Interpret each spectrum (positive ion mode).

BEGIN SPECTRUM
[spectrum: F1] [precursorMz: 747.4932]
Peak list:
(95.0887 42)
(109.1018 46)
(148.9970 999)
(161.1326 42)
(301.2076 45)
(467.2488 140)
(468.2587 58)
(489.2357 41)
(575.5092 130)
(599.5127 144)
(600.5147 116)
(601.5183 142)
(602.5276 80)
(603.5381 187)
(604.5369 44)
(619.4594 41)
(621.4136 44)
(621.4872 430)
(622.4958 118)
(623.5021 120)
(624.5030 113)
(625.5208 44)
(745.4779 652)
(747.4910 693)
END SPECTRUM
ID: Unassigned. RT = 10.0 min

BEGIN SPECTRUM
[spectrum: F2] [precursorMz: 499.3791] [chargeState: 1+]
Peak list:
(109.1023 132) <C8H13+>
(119.0852 108) <C9H11+>
(121.0653 374) <C8H9O+>
(121.1011 179) <C9H13+>
(123.0803 145) <C8H11O+>
(123.1180 135) <C9H15+>
(133.1013 200) <C10H13+>
(135.0849 115)
(135.1182 239) <C10H15+>
(145.1014 107) <C11H13+>
(149.0986 109)
(159.1181 107) <C12H15+>
(161.0971 238) <C11H13O+>
(173.1330 95) <C13H17+>
(175.1470 192)
(187.1510 128)
(189.1629 118)
(191.1808 540) <C14H23+>
(201.1658 162) <C15H21+>
(215.1804 165) <C16H23+>
(219.1760 114) <C15H23O+>
(233.1923 130) <C16H25O+>
(243.1749 999) <C17H23O+>
(244.1786 227)
(293.1741 114)
(303.1950 305)
(423.3637 115) <C30H47O+ (loss of C2H4O3)>
(481.3654 194)
END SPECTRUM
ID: Composition C32H51O4+; not identified further. (p = 0.99). RT = 8.9 min

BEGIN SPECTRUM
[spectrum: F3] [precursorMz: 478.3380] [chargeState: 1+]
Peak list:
(102.0553 42) <C4H8NO2+>
(126.0572 68)
(144.0671 106) <C6H10NO3+>
(152.0712 50) <C8H10NO2+>
(170.0817 68) <C8H12NO3+>
(186.0749 128)
(188.0933 113) <C8H14NO4+>
(204.0868 210) <C8H14NO5+>
(206.1033 999) <C8H16NO5+>
(207.1058 93)
(280.2673 70)
(298.2765 71) <C18H36NO2+>
(304.2639 63)
(316.2835 59)
(322.2762 163)
(340.2839 252)
(341.2869 56)
(364.2906 46)
(382.2947 81)
(406.2993 44) <C24H40NO4+ (loss of H8O4)>
(424.3072 228) <C24H42NO5+ (loss of 3 H2O)>
(425.3108 53)
(442.3185 403) <C24H44NO6+ (loss of 2 H2O)>
(443.3189 105)
(460.3280 765) <C24H46NO7+ (loss of H2O)>
(461.3294 248)
(462.3371 55)
(478.3381 307) <C24H48NO8+ (precursor)>
END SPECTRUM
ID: C24H48NO8+; most likely C24H47NO8 as [M+H]+. No structure assigned. (p = 0.94). RT = 6.0 min

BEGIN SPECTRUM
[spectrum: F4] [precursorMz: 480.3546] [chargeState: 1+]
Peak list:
(84.0440 66) <C4H6NO+>
(140.0709 51) <C7H10NO2+>
(144.0668 80) <C6H10NO3+>
(170.0811 60) <C8H12NO3+>
(186.0751 103)
(188.0917 116) <C8H14NO4+>
(204.0878 271) <C8H14NO5+>
(206.1026 999) <C8H16NO5+>
(207.1063 89)
(282.2809 106) <C18H36NO+>
(294.2794 71)
(300.2943 127)
(306.2818 122)
(318.3003 66) <C18H40NO3+>
(324.2902 217)
(325.2932 79)
(342.3025 312) <C20H40NO3+>
(343.3058 105)
(384.3142 96) <C22H42NO4+ (loss of C2H8O4)>
(396.3139 57) <C23H42NO4+ (loss of CH8O4)>
(426.3227 189) <C24H44NO5+ (loss of 3 H2O)>
(427.3261 68)
(444.3322 513) <C24H46NO6+ (loss of 2 H2O)>
(445.3363 170)
(462.3440 933) <C24H48NO7+ (loss of H2O)>
(463.3452 271)
(464.3449 51)
(480.3517 337) <C24H50NO8+ (precursor)>
END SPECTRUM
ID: C24H50NO8+; most likely C24H49NO8 as [M+H]+. No structure assigned. (p = 0.96). RT = 6.2 min

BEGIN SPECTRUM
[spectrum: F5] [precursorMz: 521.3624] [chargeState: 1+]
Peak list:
(175.1481 42) <C13H19+>
(191.1806 147) <C14H23+>
(234.1971 37)
(423.3685 47)
(424.3665 39)
(463.3544 197) <C30H48NaO2+ (loss of C2H2O2)>
(464.3594 69)
(483.3874 54)
(519.3388 86)
(521.3610 999) <C32H50NaO4+ (precursor)>
END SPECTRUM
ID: Composition C32H50NaO4+; not identified further. Another ion of the same compound would help confirm this. (p = 0.97). RT = 8.9 min

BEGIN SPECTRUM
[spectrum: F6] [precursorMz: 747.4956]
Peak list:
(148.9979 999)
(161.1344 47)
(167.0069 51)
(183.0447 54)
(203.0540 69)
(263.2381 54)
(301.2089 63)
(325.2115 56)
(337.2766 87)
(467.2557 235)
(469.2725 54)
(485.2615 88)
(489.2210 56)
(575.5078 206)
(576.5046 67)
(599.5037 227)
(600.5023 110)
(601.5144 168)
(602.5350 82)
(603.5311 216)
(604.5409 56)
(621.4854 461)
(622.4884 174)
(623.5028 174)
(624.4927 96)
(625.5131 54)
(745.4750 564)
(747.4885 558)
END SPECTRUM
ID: Unknown. RT = 10.0 min

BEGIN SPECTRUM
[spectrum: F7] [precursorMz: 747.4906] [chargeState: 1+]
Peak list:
(148.9982 999) <C2H7NaO4P+>
(337.2752 67) <C21H37O3+>
(465.2355 74)
(467.2564 170)
(489.2407 72) <C25H39NaO6P+>
(575.5040 239)
(576.5063 97)
(577.5195 52)
(599.5047 110)
(601.4653 69)
(601.5108 122)
(602.5151 55)
(619.4510 50)
(621.4877 321)
(622.4918 111)
(623.5007 213) <C39H68NaO4+>
(625.5153 60)
(745.4761 789)
(747.4953 385) <C41H73NaO8P+ (precursor)>
END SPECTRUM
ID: C41H73NaO8P+; most likely C41H73O8P as [M+Na]+. No structure assigned. (p = 0.91). RT = 10.7 min.
Ranked candidates for C41H73O8P [M+Na]+: CCCCCC=CCC=CCCCCCCCC(=O)OCC(COP(=O)(O)OCC)OC(=O)CCCCCCCC=CCC=CCCCCC 0.30; CCCCCC=CCC=CCC=CCC=CCCCC(=O)OC(COC(=O)CCCCCCCCCCCCCCC)COP(=O)(O)OCC 0.11; none of these 0.59

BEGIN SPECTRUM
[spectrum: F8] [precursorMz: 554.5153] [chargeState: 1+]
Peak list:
(81.0712 45) <C6H9+>
(83.0869 34)
(93.0727 38)
(97.1025 37)
(107.0842 63)
(121.1025 133) <C9H13+>
(135.1170 112) <C10H15+>
(247.2436 85) <C18H31+>
(254.2441 42)
(264.2702 329) <C18H34N+>
(265.2733 72)
(272.2582 196) <C16H34NO2+>
(282.2799 659) <C18H36NO+>
(283.2838 119)
(300.2885 34)
(518.4954 171) <C34H64NO2+ (loss of 2 H2O)>
(519.4923 59)
(536.5046 999) <C34H66NO3+ (loss of H2O)>
(537.5048 430)
(538.5082 61)
(551.6304 64)
(552.6180 38)
(554.5236 44) <C34H68NO4+ (precursor)>
END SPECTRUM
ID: C34H68NO4+; most likely C34H67NO4 as [M+H]+. No structure assigned. (p = 0.99). RT = 10.8 min

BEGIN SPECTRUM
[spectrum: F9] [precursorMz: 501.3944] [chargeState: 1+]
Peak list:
(107.0850 95)
(109.1012 100) <C8H13+>
(119.0866 71) <C9H11+>
(121.1024 246) <C9H13+>
(135.1187 158)
(147.1178 74) <C11H15+>
(149.1329 205) <C11H17+>
(161.1347 93)
(173.1344 125)
(175.1495 133) <C13H19+>
(187.1473 73)
(189.1636 163)
(191.1529 88)
(191.1800 999) <C14H23+>
(192.1845 236)
(201.1645 136) <C15H21+>
(203.1796 168) <C15H23+>
(215.1823 127)
(219.1350 67)
(219.1778 75)
(231.1750 64) <C16H23O+>
(231.2141 65)
(233.1856 79)
(243.1741 112)
(423.3586 201)
(424.3709 89)
(439.3568 94) <C30H47O2+ (loss of C2H6O2)>
(440.3611 66)
END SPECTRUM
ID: Composition C32H53O4+; not identified further. Class: Prenol lipids. (p = 1.00). RT = 9.2 min

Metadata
Source given for the study: food metagenome
Instrument: maXis
Setting: solid material, frozen
Method: C18 reverse phase UHPLC, ESI positive, Bruker maXis impact HD
Extract: ethanol-water (19:1)
Food category: food_source_plant
Material: Fig_dried_uncooked
Project: GFOP - Food - Beverage - Data set 1
MassIVE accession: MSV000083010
